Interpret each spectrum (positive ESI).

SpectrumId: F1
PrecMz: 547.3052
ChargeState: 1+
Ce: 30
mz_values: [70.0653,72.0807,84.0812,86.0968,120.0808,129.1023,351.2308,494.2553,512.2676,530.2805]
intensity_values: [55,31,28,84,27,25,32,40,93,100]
Ion formula C26H47N2O8S+; adduct and structure open. This ion alone may not settle the call. RT = 566 s.
Assigned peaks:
70.0653: C4H8N+
72.0807: C4H10N+
84.0812: C5H10N+
86.0968: C5H12N+
120.0808: C8H10N+
129.1023: C6H13N2O+
351.2308: C16H35N2O4S+
512.2676: C26H42NO7S+ (H2O + NH3 lost)
530.2805: C26H44NO8S+ (NH3 lost)

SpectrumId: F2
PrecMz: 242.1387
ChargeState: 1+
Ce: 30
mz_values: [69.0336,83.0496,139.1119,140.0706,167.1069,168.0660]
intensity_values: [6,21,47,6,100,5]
Ion formula C12H20NO4+; adduct and structure open. Class: Carboxylic acids and derivatives. RT = 571 s.
Assigned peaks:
69.0336: C4H5O+
83.0496: C5H7O+
139.1119: C9H15O+
140.0706: C7H10NO2+
167.1069: C10H15O2+ (C2H5NO2 lost)
168.0660: C8H10NO3+ (C4H10O lost)

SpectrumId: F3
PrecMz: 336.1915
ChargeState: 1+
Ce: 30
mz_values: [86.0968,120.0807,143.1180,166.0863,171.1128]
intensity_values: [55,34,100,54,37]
Ion C17H26N3O4+, likely [M+H]+ of C17H25N3O4; structure open. RT = 565 s.
Assigned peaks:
86.0968: C5H12N+
120.0807: C8H10N+
143.1180: C7H15N2O+
166.0863: C9H12NO2+
171.1128: C8H15N2O2+
Possible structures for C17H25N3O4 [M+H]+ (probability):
Gly-Leu-Phe, CC(C)CC(NC(=O)CN)C(=O)NC(Cc1ccccc1)C(=O)O: 0.20
Leu-Gly-Phe, CC(C)CC(N)C(=O)NCC(=O)NC(Cc1ccccc1)C(=O)O: 0.05
Val-Ala-Phe, CC(NC(=O)C(N)C(C)C)C(=O)NC(Cc1ccccc1)C(=O)O: 0.04
none of these: 0.71

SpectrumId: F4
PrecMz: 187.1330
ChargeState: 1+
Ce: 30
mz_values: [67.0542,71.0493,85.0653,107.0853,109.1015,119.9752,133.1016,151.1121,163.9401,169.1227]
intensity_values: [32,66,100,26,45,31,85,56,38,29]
Ion formula C10H19O3+; adduct and structure open. RT = 571 s.
Assigned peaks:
67.0542: C5H7+
71.0493: C4H7O+
85.0653: C5H9O+
107.0853: C8H11+ (C2H8O3 lost)
109.1015: C8H13+ (C2H6O3 lost)
133.1016: C10H13+ (3 H2O lost)
151.1121: C10H15O+ (2 H2O lost)
169.1227: C10H17O2+ (H2O lost)

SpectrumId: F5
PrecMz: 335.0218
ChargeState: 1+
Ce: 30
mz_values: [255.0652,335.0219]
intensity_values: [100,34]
Ion C15H11O7S+, likely [M+H]+ of C15H10O7S; structure open. RT = 548 s.
Assigned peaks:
255.0652: C15H11O4+ (SO3 lost)
335.0219: precursor
Possible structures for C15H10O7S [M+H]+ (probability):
Daidzein 4'-sulfate, O=c1c(-c2ccc(OS(=O)(=O)O)cc2)coc2cc(O)ccc12: 0.19
[3-(4-hydroxyphenyl)-4-oxochromen-7-yl] hydrogen sulfate, O=c1c(-c2ccc(O)cc2)coc2cc(OS(=O)(=O)O)ccc12: 0.06
none of these: 0.75

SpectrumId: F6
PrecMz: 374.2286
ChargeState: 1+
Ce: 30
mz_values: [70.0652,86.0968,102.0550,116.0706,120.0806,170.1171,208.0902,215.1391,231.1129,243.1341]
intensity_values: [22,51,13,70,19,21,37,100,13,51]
Ion C17H32N3O6+, likely [M+H]+ of C17H31N3O6; structure open. RT = 554 s.
Assigned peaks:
70.0652: C4H8N+
86.0968: C5H12N+
102.0550: C4H8NO2+
116.0706: C5H10NO2+
120.0806: C8H10N+
170.1171: C9H16NO2+
215.1391: C10H19N2O3+
243.1341: C11H19N2O4+

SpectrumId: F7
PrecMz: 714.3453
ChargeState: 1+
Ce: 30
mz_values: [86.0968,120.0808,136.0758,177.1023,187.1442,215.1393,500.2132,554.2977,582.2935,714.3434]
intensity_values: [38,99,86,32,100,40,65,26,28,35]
Ion C34H48N7O10+, likely [M+H]+ of C34H47N7O10; structure open. Class: Polypeptides. RT = 560 s.
Assigned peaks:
86.0968: C5H12N+
120.0808: C8H10N+
136.0758: C8H10NO+
177.1023: C10H13N2O+
187.1442: C9H19N2O2+
215.1393: C10H19N2O3+
500.2132: C24H30N5O7+
582.2935: C30H40N5O7+
714.3434: precursor
Possible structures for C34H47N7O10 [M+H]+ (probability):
CC(C)CC(NC(=O)C(N)C(C)O)C(=O)NC(Cc1ccc(O)cc1)C(=O)NCC(=O)NC(Cc1ccccc1)C(=O)NC(CC(N)=O)C(=O)O (in silico): 0.17
none of these: 0.83

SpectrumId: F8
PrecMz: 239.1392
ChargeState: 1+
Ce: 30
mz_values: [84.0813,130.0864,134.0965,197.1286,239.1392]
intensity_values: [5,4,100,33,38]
Ion formula C12H19N2O3+; adduct and structure open. Class: Carboxylic acids and derivatives. RT = 549 s.
Assigned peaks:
84.0813: C5H10N+
130.0864: C6H12NO2+
134.0965: C9H12N+
197.1286: C10H17N2O2+ (C2H2O lost)
239.1392: precursor

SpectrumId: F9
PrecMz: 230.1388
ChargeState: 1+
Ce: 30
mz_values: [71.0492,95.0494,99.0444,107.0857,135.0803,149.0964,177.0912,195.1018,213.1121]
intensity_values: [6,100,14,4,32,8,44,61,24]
Ion formula C11H20NO4+; adduct and structure open. RT = 560 s.
Assigned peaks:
71.0492: C4H7O+
95.0494: C6H7O+
99.0444: C5H7O2+
107.0857: C8H11+
135.0803: C9H11O+ (C2H9NO3 lost)
149.0964: C10H13O+ (CH7NO3 lost)
177.0912: C11H13O2+ (2 H2O + NH3 lost)
195.1018: C11H15O3+ (H2O + NH3 lost)
213.1121: C11H17O4+ (NH3 lost)

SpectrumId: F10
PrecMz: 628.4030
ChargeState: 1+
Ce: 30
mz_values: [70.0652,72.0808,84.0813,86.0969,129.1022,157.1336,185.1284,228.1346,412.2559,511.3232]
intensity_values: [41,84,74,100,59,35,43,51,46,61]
Ion C29H54N7O8+, likely [M+H]+ of C29H53N7O8; structure open. Class: Carboxylic acids and derivatives. RT = 563 s.
Assigned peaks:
70.0652: C4H8N+
72.0808: C4H10N+
84.0813: C5H10N+
86.0969: C5H12N+
129.1022: C6H13N2O+
157.1336: C8H17N2O+
185.1284: C9H17N2O2+
228.1346: C10H18N3O3+
412.2559: C19H34N5O5+
511.3232: C24H43N6O6+

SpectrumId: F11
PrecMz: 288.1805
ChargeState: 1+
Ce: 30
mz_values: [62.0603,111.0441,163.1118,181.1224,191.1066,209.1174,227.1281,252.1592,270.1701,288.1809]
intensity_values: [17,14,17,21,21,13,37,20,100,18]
Ion C14H26NO5+, likely [M+H]+ of C14H25NO5; structure open. RT = 558 s.
Assigned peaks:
62.0603: C2H8NO+
111.0441: C6H7O2+
163.1118: C11H15O+
181.1224: C11H17O2+
191.1066: C12H15O2+ (C2H11NO3 lost)
209.1174: C12H17O3+ (C2H9NO2 lost)
227.1281: C12H19O4+ (C2H7NO lost)
252.1592: C14H22NO3+ (2 H2O lost)
270.1701: C14H24NO4+ (H2O lost)
288.1809: precursor
Possible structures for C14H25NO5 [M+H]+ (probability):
O=C(O)CCCCCCCC(=O)CCC(=O)NCCO: 0.16
none of these: 0.84

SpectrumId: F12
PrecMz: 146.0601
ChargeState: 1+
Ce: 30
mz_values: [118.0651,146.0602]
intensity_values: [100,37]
Ion formula C9H8NO+; adduct and structure open. RT = 553 s.
Assigned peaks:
118.0651: C8H8N+ (CO lost)
146.0602: precursor

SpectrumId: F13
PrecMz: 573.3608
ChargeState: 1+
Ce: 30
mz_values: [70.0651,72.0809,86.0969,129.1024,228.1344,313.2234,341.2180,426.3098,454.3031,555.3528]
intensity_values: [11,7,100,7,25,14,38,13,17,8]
Ion C26H49N6O8+, likely [M+H]+ of C26H48N6O8; structure open. RT = 547 s.
Assigned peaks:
70.0651: C4H8N+
72.0809: C4H10N+
86.0969: C5H12N+
129.1024: C6H13N2O+
228.1344: C10H18N3O3+
313.2234: C15H29N4O3+
454.3031: C22H40N5O5+

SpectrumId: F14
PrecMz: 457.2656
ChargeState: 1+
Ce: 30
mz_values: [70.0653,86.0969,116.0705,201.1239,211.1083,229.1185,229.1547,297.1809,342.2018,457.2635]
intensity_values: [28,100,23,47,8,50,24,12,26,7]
Ion C21H37N4O7+, likely [M+H]+ of C21H36N4O7; structure open. RT = 567 s.
Assigned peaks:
70.0653: C4H8N+
86.0969: C5H12N+
116.0705: C5H10NO2+
201.1239: C9H17N2O3+
211.1083: C10H15N2O3+
229.1185: C10H17N2O4+
229.1547: C11H21N2O3+
297.1809: C15H25N2O4+
342.2018: C16H28N3O5+
457.2635: precursor

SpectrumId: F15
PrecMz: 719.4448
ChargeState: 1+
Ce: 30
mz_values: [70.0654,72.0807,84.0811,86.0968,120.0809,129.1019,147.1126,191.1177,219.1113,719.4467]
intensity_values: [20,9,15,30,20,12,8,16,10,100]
Ion formula C35H59N8O8+; adduct and structure open. Class: Polypeptides. RT = 561 s.
Assigned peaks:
70.0654: C4H8N+
72.0807: C4H10N+
84.0811: C5H10N+
86.0968: C5H12N+
120.0809: C8H10N+
129.1019: C6H13N2O+
147.1126: C6H15N2O2+
191.1177: C11H15N2O+
719.4467: precursor

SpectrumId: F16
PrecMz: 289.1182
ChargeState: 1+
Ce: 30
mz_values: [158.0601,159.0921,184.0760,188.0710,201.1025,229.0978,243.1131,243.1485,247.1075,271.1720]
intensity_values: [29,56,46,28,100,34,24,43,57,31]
Ion C15H17N2O4+; neutral C15H16N2O4, RDBE 9; structure open. RT = 560 s.
Assigned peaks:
158.0601: C10H8NO+
159.0921: C10H11N2+
184.0760: C12H10NO+
188.0710: C11H10NO2+
201.1025: C12H13N2O+ (C3H4O3 lost)
229.0978: C13H13N2O2+ (C2H4O2 lost)
243.1131: C14H15N2O2+ (CH2O2 lost)
247.1075: C13H15N2O3+ (C2H2O lost)

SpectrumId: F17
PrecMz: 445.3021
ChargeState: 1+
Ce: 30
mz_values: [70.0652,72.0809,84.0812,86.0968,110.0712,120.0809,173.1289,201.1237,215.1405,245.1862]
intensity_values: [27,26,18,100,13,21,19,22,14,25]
Ion C21H41N4O6+, likely [M+H]+ of C21H40N4O6; structure open. RT = 544 s.
Assigned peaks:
70.0652: C4H8N+
72.0809: C4H10N+
84.0812: C5H10N+
86.0968: C5H12N+
110.0712: C5H8N3+
120.0809: C8H10N+
173.1289: C8H17N2O2+
201.1237: C9H17N2O3+
245.1862: C12H25N2O3+

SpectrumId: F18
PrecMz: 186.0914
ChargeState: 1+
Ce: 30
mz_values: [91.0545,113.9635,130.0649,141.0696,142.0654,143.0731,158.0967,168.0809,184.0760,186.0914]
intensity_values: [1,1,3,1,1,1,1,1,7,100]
Precursor ion composition C12H12NO+; no structure assigned. RT = 548 s.
Assigned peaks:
91.0545: C7H7+ (C5H5NO lost)
130.0649: C9H8N+ (C3H4O lost)
141.0696: C11H9+ (CH3NO lost)
142.0654: C10H8N+ (C2H4O lost)
143.0731: C10H9N+•
158.0967: C11H12N+ (CO lost)
168.0809: C12H10N+ (H2O lost)
186.0914: precursor

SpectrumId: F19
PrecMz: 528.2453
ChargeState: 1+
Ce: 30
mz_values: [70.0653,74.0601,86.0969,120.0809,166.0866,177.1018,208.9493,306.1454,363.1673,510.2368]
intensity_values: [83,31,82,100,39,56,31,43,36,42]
Ion C26H34N5O7+, likely [M+H]+ of C26H33N5O7; structure open. Class: Polypeptides. RT = 567 s.
Assigned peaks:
70.0653: C4H8N+
74.0601: C3H8NO+
86.0969: C5H12N+
120.0809: C8H10N+
166.0866: C9H12NO2+
177.1018: C10H13N2O+
306.1454: C15H20N3O4+
363.1673: C17H23N4O5+
510.2368: C26H32N5O6+ (H2O lost)
Possible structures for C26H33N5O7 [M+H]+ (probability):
CC(O)C(NC(=O)CNC(=O)C(Cc1ccccc1)NC(=O)CN)C(=O)NC(Cc1ccccc1)C(=O)O (in silico): 0.17
none of these: 0.83

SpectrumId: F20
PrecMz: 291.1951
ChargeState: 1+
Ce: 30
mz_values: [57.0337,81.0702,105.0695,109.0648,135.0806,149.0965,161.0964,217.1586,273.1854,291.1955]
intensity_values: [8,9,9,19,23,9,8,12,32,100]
Ion formula C18H27O3+; adduct and structure open. RT = 559 s.
Assigned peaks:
57.0337: C3H5O+
81.0702: C6H9+
105.0695: C8H9+
109.0648: C7H9O+
135.0806: C9H11O+
149.0965: C10H13O+
161.0964: C11H13O+
217.1586: C15H21O+ (C3H6O2 lost)
273.1854: C18H25O2+ (H2O lost)
291.1955: precursor

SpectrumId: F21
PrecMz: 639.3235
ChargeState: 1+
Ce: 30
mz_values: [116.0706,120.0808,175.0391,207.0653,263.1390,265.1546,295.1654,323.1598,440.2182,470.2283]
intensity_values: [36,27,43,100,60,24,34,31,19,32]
Ion C30H47N4O11+, likely [M+H]+ of C30H46N4O11; structure open. RT = 552 s.
Assigned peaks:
116.0706: C5H10NO2+
120.0808: C8H10N+
175.0391: C10H7O3+
207.0653: C11H11O4+
263.1390: C14H19N2O3+
265.1546: C14H21N2O3+
295.1654: C15H23N2O4+
323.1598: C16H23N2O5+
440.2182: C26H32O6+•
Possible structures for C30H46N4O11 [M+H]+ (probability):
CC(C)CC(NC(=O)C(NCC(=O)C(O)C(O)C(O)CO)C(C)O)C(=O)NC(Cc1ccccc1)C(=O)N1CCCC1C(=O)O (in silico): 0.21
none of these: 0.79

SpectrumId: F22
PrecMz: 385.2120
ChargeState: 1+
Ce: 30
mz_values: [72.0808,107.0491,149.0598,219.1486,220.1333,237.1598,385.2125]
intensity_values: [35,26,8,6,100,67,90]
Ion formula C22H29N2O4+; adduct and structure open. RT = 569 s.
Assigned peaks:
72.0808: C4H10N+
107.0491: C7H7O+
149.0598: C9H9O2+
219.1486: C13H19N2O+
220.1333: C13H18NO2+
237.1598: C13H21N2O2+
385.2125: precursor

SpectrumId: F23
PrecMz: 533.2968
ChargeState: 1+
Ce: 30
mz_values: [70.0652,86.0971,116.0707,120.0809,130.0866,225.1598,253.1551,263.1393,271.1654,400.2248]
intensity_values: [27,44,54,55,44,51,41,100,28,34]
Ion C27H41N4O7+, likely [M+H]+ of C27H40N4O7; structure open. RT = 571 s.
Assigned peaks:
70.0652: C4H8N+
86.0971: C5H12N+
116.0707: C5H10NO2+
120.0809: C8H10N+
130.0866: C6H12NO2+
225.1598: C12H21N2O2+
253.1551: C13H21N2O3+
263.1393: C14H19N2O3+
271.1654: C13H23N2O4+

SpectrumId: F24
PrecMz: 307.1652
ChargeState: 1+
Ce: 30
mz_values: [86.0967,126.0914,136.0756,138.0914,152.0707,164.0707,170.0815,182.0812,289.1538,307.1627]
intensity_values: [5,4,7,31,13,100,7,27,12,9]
Ion formula C16H23N2O4+; adduct and structure open. RT = 566 s.
Assigned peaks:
86.0967: C5H12N+
126.0914: C7H12NO+
136.0756: C8H10NO+
138.0914: C8H12NO+
152.0707: C8H10NO2+
164.0707: C9H10NO2+
170.0815: C8H12NO3+
182.0812: C9H12NO3+
307.1627: precursor

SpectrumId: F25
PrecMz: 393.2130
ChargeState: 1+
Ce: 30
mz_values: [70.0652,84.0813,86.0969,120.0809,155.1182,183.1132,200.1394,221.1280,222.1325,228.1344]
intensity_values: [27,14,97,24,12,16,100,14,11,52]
Ion formula C19H29N4O5+; adduct and structure open. RT = 558 s.
Assigned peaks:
70.0652: C4H8N+
84.0813: C5H10N+
86.0969: C5H12N+
120.0809: C8H10N+
155.1182: C8H15N2O+
183.1132: C9H15N2O2+
200.1394: C9H18N3O2+
221.1280: C12H17N2O2+
228.1344: C10H18N3O3+

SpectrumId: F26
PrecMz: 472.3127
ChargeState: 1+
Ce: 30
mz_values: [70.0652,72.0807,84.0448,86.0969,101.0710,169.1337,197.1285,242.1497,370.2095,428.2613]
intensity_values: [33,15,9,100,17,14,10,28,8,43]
Ion C22H42N5O6+, likely [M+H]+ of C22H41N5O6; structure open. RT = 549 s.
Assigned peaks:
70.0652: C4H8N+
72.0807: C4H10N+
84.0448: C4H6NO+
86.0969: C5H12N+
101.0710: C4H9N2O+
169.1337: C9H17N2O+
197.1285: C10H17N2O2+
242.1497: C11H20N3O3+
370.2095: C16H28N5O5+

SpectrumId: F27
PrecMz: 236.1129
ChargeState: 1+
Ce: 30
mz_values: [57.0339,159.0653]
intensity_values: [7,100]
Ion formula C9H18NO6+; adduct and structure open. RT = 560 s.
Assigned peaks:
57.0339: C3H5O+
159.0653: C7H11O4+ (C2H7NO2 lost)

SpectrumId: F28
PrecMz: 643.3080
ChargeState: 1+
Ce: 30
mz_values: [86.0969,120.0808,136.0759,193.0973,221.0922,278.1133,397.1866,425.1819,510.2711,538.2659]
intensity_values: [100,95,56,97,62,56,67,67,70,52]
Ion C31H43N6O9+, likely [M+H]+ of C31H42N6O9; structure open. RT = 550 s.
Assigned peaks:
86.0969: C5H12N+
120.0808: C8H10N+
136.0759: C8H10NO+
193.0973: C10H13N2O2+
221.0922: C11H13N2O3+
278.1133: C13H16N3O4+
538.2659: C28H36N5O6+

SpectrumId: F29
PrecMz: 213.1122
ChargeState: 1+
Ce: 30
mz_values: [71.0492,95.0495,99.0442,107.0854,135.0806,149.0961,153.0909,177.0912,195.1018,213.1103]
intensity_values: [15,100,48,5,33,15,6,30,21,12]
Ion formula C11H17O4+; adduct and structure open. RT = 548 s.
Assigned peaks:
71.0492: C4H7O+
95.0495: C6H7O+
99.0442: C5H7O2+
107.0854: C8H11+
135.0806: C9H11O+ (C2H6O3 lost)
149.0961: C10H13O+ (CH2O2 + H2O lost)
153.0909: C9H13O2+ (C2H4O2 lost)
177.0912: C11H13O2+ (2 H2O lost)
195.1018: C11H15O3+ (H2O lost)
213.1103: precursor

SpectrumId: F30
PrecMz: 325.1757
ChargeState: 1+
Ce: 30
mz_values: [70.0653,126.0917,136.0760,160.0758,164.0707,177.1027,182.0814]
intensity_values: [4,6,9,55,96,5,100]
Ion formula C16H25N2O5+; adduct and structure open. This ion alone may not settle the call. RT = 568 s.
Assigned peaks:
70.0653: C4H8N+
126.0917: C7H12NO+
136.0760: C8H10NO+
160.0758: C10H10NO+
164.0707: C9H10NO2+
177.1027: C10H13N2O+
182.0814: C9H12NO3+

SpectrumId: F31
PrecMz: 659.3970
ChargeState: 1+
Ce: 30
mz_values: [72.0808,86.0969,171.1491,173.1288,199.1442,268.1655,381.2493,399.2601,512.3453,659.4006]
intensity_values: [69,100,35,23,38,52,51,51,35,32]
Ion C30H55N6O10+, likely [M+H]+ of C30H54N6O10; structure open. Class: Carboxylic acids and derivatives. RT = 542 s.
Assigned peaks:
72.0808: C4H10N+
86.0969: C5H12N+
171.1491: C9H19N2O+
173.1288: C8H17N2O2+
199.1442: C10H19N2O2+
268.1655: C13H22N3O3+
512.3453: C25H46N5O6+
659.4006: precursor

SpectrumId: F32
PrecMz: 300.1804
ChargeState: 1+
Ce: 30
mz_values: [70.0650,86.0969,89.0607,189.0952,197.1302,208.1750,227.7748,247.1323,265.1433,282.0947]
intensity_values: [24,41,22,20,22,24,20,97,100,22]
Ion formula C15H26NO5+; adduct and structure open. RT = 565 s.
Assigned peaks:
70.0650: C4H8N+
86.0969: C5H12N+
89.0607: C4H9O2+
247.1323: C15H19O3+ (2 H2O + NH3 lost)
265.1433: C15H21O4+ (H2O + NH3 lost)

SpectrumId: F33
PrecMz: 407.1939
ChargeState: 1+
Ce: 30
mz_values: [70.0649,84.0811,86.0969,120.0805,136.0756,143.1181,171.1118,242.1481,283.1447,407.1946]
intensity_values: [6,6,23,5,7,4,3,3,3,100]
Ion C22H28N2NaO4+, likely [M+Na]+ of C22H28N2O4; structure open. This ion alone may not settle the call. RT = 570 s.
Assigned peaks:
70.0649: C4H8N+
84.0811: C5H10N+
86.0969: C5H12N+
120.0805: C8H10N+
136.0756: C8H10NO+
143.1181: C7H15N2O+
283.1447: C17H19N2O2+
407.1946: precursor

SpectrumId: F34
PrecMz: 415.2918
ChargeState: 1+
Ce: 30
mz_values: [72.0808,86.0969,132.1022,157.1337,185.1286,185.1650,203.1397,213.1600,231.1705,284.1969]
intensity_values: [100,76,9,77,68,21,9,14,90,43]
Ion C20H39N4O5+, likely [M+H]+ of C20H38N4O5; structure open. Class: Polypeptides. RT = 562 s.
Assigned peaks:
72.0808: C4H10N+
86.0969: C5H12N+
132.1022: C6H14NO2+
157.1337: C8H17N2O+
185.1286: C9H17N2O2+
185.1650: C10H21N2O+
203.1397: C9H19N2O3+
213.1600: C11H21N2O2+
231.1705: C11H23N2O3+
284.1969: C14H26N3O3+
Possible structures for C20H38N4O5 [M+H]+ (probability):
CCC(C)C(NC(=O)C(NC(=O)C(NC(=O)C(C)N)C(C)CC)C(C)C)C(=O)O (in silico): 0.07
CCC(C)C(NC(=O)C(C)N)C(=O)NC(C(=O)NC(CC(C)C)C(=O)O)C(C)C (in silico): 0.03
none of these: 0.90

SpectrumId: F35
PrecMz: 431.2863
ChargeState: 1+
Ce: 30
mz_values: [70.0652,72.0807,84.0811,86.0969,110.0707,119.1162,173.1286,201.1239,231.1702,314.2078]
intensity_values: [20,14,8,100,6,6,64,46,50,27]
Ion C20H39N4O6+, likely [M+H]+ of C20H38N4O6; structure open. RT = 571 s.
Assigned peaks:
70.0652: C4H8N+
72.0807: C4H10N+
84.0811: C5H10N+
86.0969: C5H12N+
110.0707: C5H8N3+
173.1286: C8H17N2O2+
201.1239: C9H17N2O3+
231.1702: C11H23N2O3+
314.2078: C15H28N3O4+

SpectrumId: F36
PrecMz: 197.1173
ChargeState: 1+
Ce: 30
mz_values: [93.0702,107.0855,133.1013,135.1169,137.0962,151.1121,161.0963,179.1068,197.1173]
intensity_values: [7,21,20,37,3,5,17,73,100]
Level 2: Loliolide | C11H16O3 | [M+H]+ | O=C1C=C2C(C)(C)CC(O)CC2(C)O1. Class: Organoheterocyclic compounds > Benzofurans. RT = 545 s.
Assigned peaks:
93.0702: C7H9+
107.0855: C8H11+ (C3H6O3 lost)
133.1013: C10H13+ (CH2O2 + H2O lost)
135.1169: C10H15+ (CH2O3 lost)
137.0962: C9H13O+ (C2H4O2 lost)
151.1121: C10H15O+ (CH2O2 lost)
161.0963: C11H13O+ (2 H2O lost)
179.1068: C11H15O2+ (H2O lost)
197.1173: precursor

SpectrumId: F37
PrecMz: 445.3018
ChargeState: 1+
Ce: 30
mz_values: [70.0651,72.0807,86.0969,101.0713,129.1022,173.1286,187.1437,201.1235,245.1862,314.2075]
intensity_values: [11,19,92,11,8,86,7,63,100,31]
Ion C21H41N4O6+, likely [M+H]+ of C21H40N4O6; structure open. RT = 565 s.
Assigned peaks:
70.0651: C4H8N+
72.0807: C4H10N+
86.0969: C5H12N+
101.0713: C4H9N2O+
129.1022: C6H13N2O+
173.1286: C8H17N2O2+
187.1437: C9H19N2O2+
201.1235: C9H17N2O3+
245.1862: C12H25N2O3+
314.2075: C15H28N3O4+

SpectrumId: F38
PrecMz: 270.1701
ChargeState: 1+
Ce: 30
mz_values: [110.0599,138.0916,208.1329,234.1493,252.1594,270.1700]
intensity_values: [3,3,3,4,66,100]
Ion formula C14H24NO4+; adduct and structure open. RT = 562 s.
Assigned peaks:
110.0599: C6H8NO+
138.0916: C8H12NO+
208.1329: C12H18NO2+ (C2H6O2 lost)
234.1493: C14H20NO2+ (2 H2O lost)
252.1594: C14H22NO3+ (H2O lost)
270.1700: precursor

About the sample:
Mass spectrometer: Thermo Q Exactive Orbitrap
Study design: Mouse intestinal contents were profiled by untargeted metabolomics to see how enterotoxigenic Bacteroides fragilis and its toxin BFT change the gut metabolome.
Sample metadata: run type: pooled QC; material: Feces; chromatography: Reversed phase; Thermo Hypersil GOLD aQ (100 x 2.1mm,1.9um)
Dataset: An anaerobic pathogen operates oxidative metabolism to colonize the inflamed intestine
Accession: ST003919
